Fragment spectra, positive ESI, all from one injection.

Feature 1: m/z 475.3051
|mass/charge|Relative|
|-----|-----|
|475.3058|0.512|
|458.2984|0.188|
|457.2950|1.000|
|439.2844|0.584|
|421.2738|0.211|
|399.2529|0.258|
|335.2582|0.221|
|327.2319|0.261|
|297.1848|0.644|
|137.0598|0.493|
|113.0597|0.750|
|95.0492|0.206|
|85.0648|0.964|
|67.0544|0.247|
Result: Fragment formulas: 457.2950 C28H41O5+, 439.2844 C28H39O4+, 297.1848 C20H25O2+, 137.0598 C8H9O2+, 113.0597 C6H9O2+, 85.0648 C5H9O+. Ion formula C28H43O6+; adduct and structure open. Elutes at 5.9 min.

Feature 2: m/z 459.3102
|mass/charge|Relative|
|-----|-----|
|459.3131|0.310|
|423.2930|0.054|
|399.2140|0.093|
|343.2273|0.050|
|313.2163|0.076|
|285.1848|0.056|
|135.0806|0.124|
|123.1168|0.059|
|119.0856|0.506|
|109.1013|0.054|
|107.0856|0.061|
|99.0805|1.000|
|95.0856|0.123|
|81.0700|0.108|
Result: Main product ions: 135.0806 C9H11O+, 119.0856 C9H11+, 99.0805 C6H11O+. Ion formula C28H43O5+; adduct and structure open. Likely class: Steroids and steroid derivatives. Elutes at 5.9 min.

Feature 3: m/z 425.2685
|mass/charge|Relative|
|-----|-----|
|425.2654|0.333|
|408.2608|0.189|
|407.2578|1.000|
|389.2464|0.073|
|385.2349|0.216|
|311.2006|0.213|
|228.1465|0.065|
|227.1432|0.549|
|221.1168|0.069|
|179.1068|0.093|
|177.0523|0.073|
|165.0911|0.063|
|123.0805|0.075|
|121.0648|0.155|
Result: Fragments: 407.2578 C27H35O3+, 311.2006 C21H27O2+, 227.1432 C16H19O+, 179.1068 C11H15O2+, 123.0805 C8H11O+, 121.0648 C8H9O+. Ion formula C27H37O4+; adduct and structure open. Elutes at 5.9 min.

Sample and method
Species: Alternaria
Acquired on: Q Exactive
Method: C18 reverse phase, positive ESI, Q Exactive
Extract: ethyl acetate
Material: fungal culture extract
Time: 3 weeks
Title: Chemical and Genetic Fungal Diversity
